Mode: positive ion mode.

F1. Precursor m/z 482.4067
strong (>30%): 89.0599 133.0862 283.1756 [C12H27O7+]
medium (5-30%): 57.0705 [C4H9+] 90.0630 134.0896 177.1121 227.1087 239.1488 [C10H23O6+] 349.7593 392.7000 453.4191
weak (<5%): 65.9121 69.0704 [C5H9+] 80.0421 95.0861 [C7H11+] 117.9629 120.8513 293.1566
Identity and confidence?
Ion C25H56NO7+, likely [M+NH4]+ of C25H52O7; structure open. Class: Organooxygen compounds. (p = 0.90). Elutes at 7.1 min.
Structure candidates for C25H52O7 [M+NH4]+, most likely first: CCCCCCCCCCCCCOCCOCCOCCOCCOCCOCCO, p=28%; CCCCCCCCCCCC(C)OCCOCCOCCOCCOCCOCCO (in silico), p=6%; something else, p=66%

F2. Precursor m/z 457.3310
strong (>30%): 69.0704 [C5H9+] 81.0702 [C6H9+] 93.0701 [C7H9+] 95.0856 [C7H11+] 107.0857 [C8H11+] 109.1014 [C8H13+] 121.0650 [C8H9O+] 121.1015 [C9H13+] 123.1171 [C9H15+] 127.0756 [C7H11O2+] 135.1169 [C10H15+] 139.0757 [C8H11O2+] 149.1329 [C11H17+] 165.0913 [C10H13O2+]
medium (5-30%): 67.0547 [C5H7+] 83.0858 [C6H11+] 105.0701 [C8H9+] 111.1170 [C8H15+] 119.0857 [C9H11+] 125.0600 [C7H9O2+] 133.1014 [C10H13+] 147.1172 [C11H15+] 159.1171 [C12H15+] 161.1326 [C12H17+] 205.1227 [C13H17O2+] 235.1333 [C14H19O3+] 265.1438 [C15H21O4+] 295.2425 [C22H31+]
What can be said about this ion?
Ion formula C29H45O4+; adduct and structure open. (p = 0.99). Elutes at 6.8 min.

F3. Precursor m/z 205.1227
strong (>30%): 205.1226 [C13H17O2+ precursor]
medium (5-30%): 73.0288 [C3H5O2+] 80.9481 91.8906 91.8930 147.0804 [C10H11O+] 149.0962 [C10H13O+] 165.1132 177.1273 [C12H17O+] 187.1119 [C13H15O+] 190.0994 [C12H14O2+•] 199.8196
weak (<5%): 88.0394
Best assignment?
Ion formula C13H17O2+; adduct and structure open. (p = 0.99). Elutes at 6.6 min.
Structure candidates for C13H16O2 [M+H]+, most likely first: 5-methyltricyclo[7.2.1.01,6]dodec-5-ene-4,10-dione, CC1=C2CCC3CC2(CCC1=O)CC3=O, p=13%; 6-methyl-3-propyl-4a,8a-dihydrochromen-4-one, CCCC1=COC2C=CC(C)=CC2C1=O, p=5%; 5-methyltricyclo[6.2.2.01,6]dodec-5-ene-4,9-dione, CC1=C2CC3CCC2(CCC1=O)CC3=O, p=4%; something else, p=78%

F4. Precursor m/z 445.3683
strong (>30%): 165.0913 [C10H13O2+]
medium (5-30%): 57.0705 [C4H9+] 69.0703 [C5H9+] 81.0702 [C6H9+] 83.0858 [C6H11+] 95.0857 [C7H11+] 97.1013 [C7H13+] 149.0964 [C10H13O+] 163.1120 [C11H15O+] 166.0947 177.0913 [C11H13O2+] 191.1069 [C12H15O2+] 203.1069 [C13H15O2+] 205.1227 [C13H17O2+] 427.3578 [C29H47O2+]
weak (<5%): 55.0548 [C4H7+] 71.0859 109.1014 111.1170 [C8H15+] 121.1014 137.0963 175.1121 179.1071 203.1432 206.1259 219.1384 231.1383 428.3626
What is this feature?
Ion formula C29H49O3+; adduct and structure open. Class: Prenol lipids. (p = 1.00). Elutes at 6.7 min.

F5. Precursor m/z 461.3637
strong (>30%): 95.0857 [C7H11+] 165.0913 [C10H13O2+] 179.0704 [C10H11O3+]
medium (5-30%): 55.0548 [C4H7+] 57.0704 [C4H9+] 67.0547 [C5H7+] 69.0703 [C5H9+] 71.0860 [C5H11+] 81.0702 [C6H9+] 83.0858 [C6H11+] 91.8928 93.0701 [C7H9+] 97.1013 [C7H13+] 107.0857 [C8H11+] 109.1014 [C8H13+] 111.1171 [C8H15+] 119.0858 [C9H11+] 123.1171 [C9H15+] 135.1172 [C10H15+] 149.0963 [C10H13O+] 149.1328 [C11H17+] 151.0756 [C9H11O2+] 159.1172 [C12H15+] 163.1120 [C11H15O+] 166.0946 177.0912 [C11H13O2+] 191.1072 [C12H15O2+] 205.1226 [C13H17O2+]
What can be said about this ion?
Ion formula C29H49O4+; adduct and structure open. Class: Prenol lipids. (p = 0.98). Elutes at 6.9 min.

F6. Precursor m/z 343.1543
strong (>30%): 105.0337 [C7H5O+] 163.0757 [C10H11O2+]
medium (5-30%): 81.0701 [C6H9+] 89.0598 93.0701 [C7H9+] 95.0856 [C7H11+] 107.0857 [C8H11+] 109.1014 [C8H13+] 121.1014 [C9H13+] 147.1172 [C11H15+] 149.1329 [C11H17+] 164.0789
weak (<5%): 69.0703 80.9482 99.0804 106.0370 107.9670 113.0597 119.0856 123.1169 [C9H15+] 133.0862 133.1015 135.1170 [C10H15+] 145.1016 159.1172 173.1331 175.1483 177.1637
What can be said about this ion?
Ion formula C20H23O5+; adduct and structure open. Class: Benzene and substituted derivatives. (p = 0.99). Elutes at 7.1 min.

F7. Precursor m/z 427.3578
strong (>30%): 165.0913 [C10H13O2+]
medium (5-30%): 57.0705 [C4H9+] 69.0703 [C5H9+] 81.0701 [C6H9+] 83.0858 [C6H11+] 95.0857 [C7H11+] 97.1014 [C7H13+] 149.0964 [C10H13O+] 163.1120 [C11H15O+] 166.0946 177.0913 [C11H13O2+] 191.1069 [C12H15O2+] 205.1227 [C13H17O2+]
weak (<5%): 55.0548 [C4H7+] 71.0859 109.1014 [C8H13+] 111.1170 123.1171 137.0963 175.1120 203.1069 [C13H15O2+] 203.1433 219.1386 427.3582 [C29H47O2+ precursor]
What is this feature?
Ion formula C29H47O2+; adduct and structure open. Class: Prenol lipids. (p = 0.99). Elutes at 6.7 min.

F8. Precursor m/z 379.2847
strong (>30%): 89.0598 135.1170 [C10H15+] 153.1277 [C10H17O+] 193.1226 [C12H17O2+] 231.1594 [C12H23O4+] 263.2009 [C17H27O2+] 347.2587 [C22H35O3+]
medium (5-30%): 57.0705 [C4H9+] 67.0547 [C5H7+] 69.0703 [C5H9+] 79.0546 [C6H7+] 81.0702 [C6H9+] 83.0857 [C6H11+] 85.0650 [C5H9O+] 93.0701 [C7H9+] 95.0856 [C7H11+] 97.0649 [C6H9O+] 107.0857 [C8H11+] 121.1012 [C9H13+] 133.0864 163.1120 [C11H15O+] 179.1433 [C12H19O+] 194.1260 195.1228 205.1592 [C14H21O+] 264.2042 348.2617 379.2842 [C23H39O4+ precursor]
What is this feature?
Ion C23H39O4+, likely [M+H]+ of C23H38O4; structure open. (p = 0.95). Elutes at 7.1 min.

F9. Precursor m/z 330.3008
strong (>30%): 71.0860 [C5H11+] 81.0702 [C6H9+] 83.0858 [C6H11+] 97.1014 [C7H13+] 149.0600 263.2374 [C18H31O+] 299.2585 [C18H35O3+]
medium (5-30%): 55.0548 [C4H7+] 57.0705 [C4H9+] 67.0547 [C5H7+] 69.0703 [C5H9+] 95.0857 [C7H11+] 107.0857 [C8H11+] 109.1014 [C8H13+] 111.1170 [C8H15+] 121.1015 [C9H13+] 123.1170 [C9H15+] 125.1327 [C9H17+] 133.1014 [C10H13+] 135.1171 [C10H15+] 141.1276 [C9H17O+] 147.1170 [C11H15+] 161.1326 [C12H17+] 245.2268 [C18H29+] 253.2529 [C17H33O+] 281.2480 [C18H33O2+] 300.2620 313.2742 [C19H37O3+]
Which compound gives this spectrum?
Ion formula C19H40NO3+; adduct and structure open. Class: Fatty Acyls. (p = 1.00). Elutes at 6.7 min.

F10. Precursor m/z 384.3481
strong (>30%): 69.0703 [C5H9+] 83.0858 [C6H11+] 95.0857 [C7H11+] 97.1014 [C7H13+] 321.3159 [C22H41O+] 338.3423 [C22H44NO+]
medium (5-30%): 55.0549 [C4H7+] 57.0705 [C4H9+] 67.0547 [C5H7+] 71.0860 [C5H11+] 81.0702 [C6H9+] 85.1015 [C6H13+] 93.0699 [C7H9+] 97.0650 [C6H9O+] 100.0758 [C5H10NO+] 107.0858 [C8H11+] 109.1014 [C8H13+] 111.0807 [C7H11O+] 111.1171 [C8H15+] 114.0916 [C6H12NO+] 121.1014 [C9H13+] 123.1170 [C9H15+] 128.1073 [C7H14NO+] 135.1170 [C10H15+] 149.1329 [C11H17+] 163.1483 [C12H19+] 303.3052 [C22H39+] 339.3457
Best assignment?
Ion C23H46NO3+, likely [M+H]+ of C23H45NO3; structure open. (p = 0.98). Elutes at 6.9 min.

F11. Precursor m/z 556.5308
strong (>30%): 60.0450 [C2H6NO+] 67.0547 [C5H7+] 81.0702 [C6H9+] 89.0598 95.0857 [C7H11+] 109.1014 [C8H13+] 252.2690 [C17H34N+] 270.2796 [C17H36NO+] 538.5197 [C34H68NO3+]
medium (5-30%): 55.0548 [C4H7+] 57.0704 [C4H9+] 69.0703 [C5H9+] 70.0656 [C4H8N+] 71.0859 [C5H11+] 83.0858 [C6H11+] 91.8913 93.0700 [C7H9+] 97.1014 [C7H13+] 123.1170 [C9H15+] 133.0861 240.2685 [C16H34N+] 266.2855 [C18H36N+] 268.2639 [C17H34NO+] 271.2831 288.2900 [C17H38NO2+] 312.2894 [C19H38NO2+] 520.5103 [C34H66NO2+] 539.5215
What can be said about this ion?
Ion C34H70NO4+, likely [M+H]+ of C34H69NO4; structure open. Class: Sphingolipids. (p = 0.96). Elutes at 6.9 min.

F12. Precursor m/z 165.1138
strong (>30%): 124.0871 [C6H10N3+]
medium (5-30%): 59.0609 [C2H7N2+] 83.0242 83.0606 [C4H7N2+] 122.0715 [C6H8N3+] 125.0712 125.0822 [C5H9N4+] 148.0872 [C8H10N3+] 165.1137 [C8H13N4+ precursor]
weak (<5%): 81.0450 84.0445 107.0494 107.0606 [C6H7N2+] 109.0762 123.0918 124.0507 125.0905
Best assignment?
Ion formula C8H13N4+; adduct and structure open. (p = 1.00). Elutes at 7.0 min.

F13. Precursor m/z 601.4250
strong (>30%): 165.0913 [C10H13O2+] 221.1540 [C14H21O2+]
medium (5-30%): 81.0702 [C6H9+] 93.0701 [C7H9+] 95.0857 [C7H11+] 104.1072 105.0702 [C8H9+] 107.0857 [C8H11+] 109.1015 [C8H13+] 119.0858 [C9H11+] 121.1014 [C9H13+] 123.0807 [C8H11O+] 131.0858 [C10H11+] 133.1014 [C10H13+] 135.1171 [C10H15+] 137.0963 [C9H13O+] 143.0859 [C11H11+] 145.1015 [C11H13+] 147.0806 [C10H11O+] 147.1171 [C11H15+] 151.0756 [C9H11O2+] 157.1015 [C12H13+] 159.1171 [C12H15+] 163.1119 [C11H15O+] 171.1172 [C13H15+] 185.1327 [C14H17+] 203.1435 [C14H19O+] 222.1573
Which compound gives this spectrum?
Ion formula C40H57O4+; adduct and structure open. Class: Prenol lipids. (p = 1.00). Elutes at 6.9 min.

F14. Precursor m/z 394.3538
strong (>30%): 89.0599 133.0861 195.1229 [C8H19O5+]
medium (5-30%): 57.0704 [C4H9+] 81.0702 [C6H9+] 107.0704 [C4H11O3+] 109.1014 [C8H13+] 121.1014 [C9H13+] 151.0967 [C6H15O4+] 177.1125 196.1265
weak (<5%): 60.0449 69.0703 [C5H9+] 83.0495 87.0444 90.0634 91.0351 95.0856 111.1170 119.8700 123.0803 134.0894 135.9180 148.8239 197.8455 207.1166 305.2475 394.3484
Best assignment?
Ion C21H48NO5+, likely [M+NH4]+ of C21H44O5; structure open. Class: Organooxygen compounds. (p = 0.96). Elutes at 7.0 min.
Structure candidates for C21H44O5 [M+NH4]+, most likely first: 2-[2-[2-(2-tridecoxyethoxy)ethoxy]ethoxy]ethanol, CCCCCCCCCCCCCOCCOCCOCCOCCO, p=13%; 2-[2-[2-(2-tridecan-7-yloxyethoxy)ethoxy]ethoxy]ethanol, CCCCCCC(CCCCCC)OCCOCCOCCOCCO, p=6%; CCCCCCCCCCCC(C)OCCOCCOCCOCCO (in silico), p=4%; something else, p=77%

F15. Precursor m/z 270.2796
strong (>30%): 158.1543 [C9H20NO+] 270.2796 [C17H36NO+ precursor]
medium (5-30%): 57.0705 [C4H9+] 60.0449 [C2H6NO+] 71.0860 [C5H11+]
weak (<5%): 53.0442 67.0545 [C5H7+] 69.0703 [C5H9+] 81.0701 [C6H9+] 93.0703 [C7H9+] 98.9390 103.0157 121.1016 [C9H13+] 156.8672
Best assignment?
Ion C17H36NO+, likely [M+H]+ of C17H35NO; structure open. (p = 0.93). Elutes at 6.5 min.
Structure candidates for C17H35NO [M+H]+, most likely first: N,N-bis(2-ethylhexyl)formamide, CCCCC(CC)CN(C=O)CC(CC)CCCC, p=28%; N,N-dioctylformamide, CCCCCCCCN(C=O)CCCCCCCC, p=6%; N-octylnonanamide, CCCCCCCCNC(=O)CCCCCCCC, p=4%; something else, p=62%

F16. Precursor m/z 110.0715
strong (>30%): 110.0715 [C5H8N3+ precursor]
medium (5-30%): 68.0499 [C4H6N+] 69.0452 [C3H5N2+] 70.0656 [C4H8N+] 83.0607 [C4H7N2+]
weak (<5%): 54.0344 56.0500 [C3H6N+] 58.0531 67.0547 70.0404 71.0608 [C3H7N2+] 81.0450 [C4H5N2+] 82.0654 84.0810 85.0761 87.0042 88.0044 91.8908 93.0449 [C5H5N2+] 94.0652 95.0604 96.0558 [C4H6N3+] 97.0098
Annotation?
Ion formula C5H8N3+; adduct and structure open. (p = 1.00). Elutes at 7.1 min.

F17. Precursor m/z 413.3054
strong (>30%): 153.0548 [C8H9O3+]
medium (5-30%): 69.0703 [C5H9+] 81.0701 [C6H9+] 95.0856 [C7H11+] 107.0856 [C8H11+] 109.1013 [C8H13+] 119.0856 [C9H11+] 123.1174 [C9H15+] 141.0548 [C7H9O3+] 154.0583 397.3463
weak (<5%): 57.0704 60.0448 93.0702 [C7H9+] 97.1011 122.1645 123.0804 133.1014 135.1167 [C10H15+] 138.1363 147.9835 149.1325 [C11H17+] 158.0759 174.2220 204.0297 209.1167 [C12H17O3+] 221.1172 [C13H17O3+] 229.7560
Which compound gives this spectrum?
Ion formula C27H41O3+; adduct and structure open. Class: Prenol lipids. (p = 1.00). Elutes at 7.1 min.

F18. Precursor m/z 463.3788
strong (>30%): 165.0913 [C10H13O2+]
medium (5-30%): 57.0705 [C4H9+] 69.0703 [C5H9+] 81.0702 [C6H9+] 83.0858 [C6H11+] 95.0857 [C7H11+] 97.1014 [C7H13+] 149.0964 [C10H13O+] 163.1120 [C11H15O+] 166.0947 177.0913 [C11H13O2+] 191.1069 [C12H15O2+] 203.1069 [C13H15O2+] 205.1227 [C13H17O2+] 427.3578 [C29H47O2+]
weak (<5%): 55.0548 [C4H7+] 71.0859 109.1014 111.1170 [C8H15+] 123.1170 175.1120 203.1433 206.1260 219.1385 231.1382 345.2794 428.3622
Identity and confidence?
Ion formula C29H51O4+; adduct and structure open. Class: Prenol lipids. (p = 1.00). Elutes at 6.7 min.

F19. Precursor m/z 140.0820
strong (>30%): 98.0714 [C4H8N3+] 122.0715 [C6H8N3+]
medium (5-30%): 56.0501 [C3H6N+] 57.0453 [C2H5N2+] 58.0293 [C2H4NO+] 58.0657 [C3H8N+] 59.0609 [C2H7N2+] 70.0656 [C4H8N+] 74.0968 81.0450 [C4H5N2+] 82.0654 [C5H8N+] 95.0605 [C5H7N2+] 97.0762 [C5H9N2+] 99.0555 [C4H7N2O+] 99.0919 100.0506 [C3H6N3O+] 100.0870 112.0872 [C5H10N3+] 113.9639 116.9721 123.0918 140.0821 [C6H10N3O+ precursor]
weak (<5%): 69.0452 [C3H5N2+] 72.9375 83.0607 [C4H7N2+] 98.0477 98.0966 99.0747
Best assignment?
Ion formula C6H10N3O+; adduct and structure open. (p = 0.99). Elutes at 7.1 min.

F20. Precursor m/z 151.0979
strong (>30%): 110.0715 [C5H8N3+] 111.0793 112.0871 [C5H10N3+] 151.0981 [C7H11N4+ precursor]
medium (5-30%): 59.0735 68.0499 [C4H6N+] 69.0451 [C3H5N2+] 70.0656 [C4H8N+] 83.0606 [C4H7N2+] 85.0763 [C4H9N2+] 89.0599 91.8919 93.0449 [C5H5N2+] 95.0605 [C5H7N2+] 109.0762 [C6H9N2+] 111.0918 [C6H11N2+] 122.0716 [C6H8N3+] 124.0759 124.0872 [C6H10N3+] 134.0715 [C7H8N3+] 136.0873
weak (<5%): 58.0656 [C3H8N+] 67.0296 82.0654 [C5H8N+] 97.0763 [C5H9N2+] 122.0965 134.0603 135.0917
What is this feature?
Ion formula C7H11N4+; adduct and structure open. (p = 0.99). Elutes at 7.0 min.

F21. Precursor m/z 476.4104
strong (>30%): 81.0702 [C6H9+] 93.0701 [C7H9+] 95.0857 [C7H11+] 107.0857 [C8H11+] 109.1014 [C8H13+] 119.0857 [C9H11+] 121.1014 [C9H13+] 123.1170 [C9H15+] 133.1014 [C10H13+] 135.1170 [C10H15+] 147.1171 [C11H15+] 149.1327 [C11H17+] 159.1171 [C12H15+] 161.1329 [C12H17+] 163.1484 [C12H19+] 175.1482 [C13H19+] 177.1638 [C13H21+]
medium (5-30%): 55.0548 [C4H7+] 67.0547 [C5H7+] 69.0703 [C5H9+] 83.0857 [C6H11+] 105.0700 [C8H9+] 137.1327 [C10H17+] 145.1016 [C11H13+] 187.1488 [C14H19+] 189.1639 [C14H21+] 201.1643 [C15H21+] 203.1797 [C15H23+]
What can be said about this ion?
Ion C30H54NO3+, likely [M+NH4]+ of C30H50O3; structure open. Class: Prenol lipids. (p = 0.94). Elutes at 6.6 min.

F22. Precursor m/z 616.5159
strong (>30%): 67.0547 [C5H7+] 81.0702 [C6H9+] 95.0857 [C7H11+] 109.1014 [C8H13+] 121.1014 [C9H13+] 123.1170 [C9H15+] 135.1171 [C10H15+] 217.1955 [C16H25+] 235.2061 [C16H27O+] 279.2324 [C18H31O2+] 297.2429 [C18H33O3+]
medium (5-30%): 69.0703 [C5H9+] 83.0858 [C6H11+] 93.0701 [C7H9+] 97.1014 [C7H13+] 107.0857 [C8H11+] 111.1170 [C8H15+] 119.0858 [C9H11+] 133.1014 [C10H13+] 137.1328 [C10H17+] 147.1171 [C11H15+] 161.1328 [C12H17+] 165.1277 [C11H17O+] 243.2112 [C18H27+] 253.2167 [C16H29O2+] 261.2218 [C18H29O+] 280.2356 285.2429 [C17H33O3+]
What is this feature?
Ion formula C35H70NO7+; adduct and structure open. Class: Fatty Acyls. (p = 1.00). Elutes at 6.6 min.

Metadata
Sample origin: Mus musculus
Instrument: Q Exactive
Study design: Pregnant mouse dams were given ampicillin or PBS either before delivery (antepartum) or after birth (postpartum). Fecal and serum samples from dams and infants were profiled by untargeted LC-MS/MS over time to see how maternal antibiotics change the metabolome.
Method: C18 positive mode DDA Q Exactive
Material: feces
Dataset: Maternal Infant Mouse Antibiotics
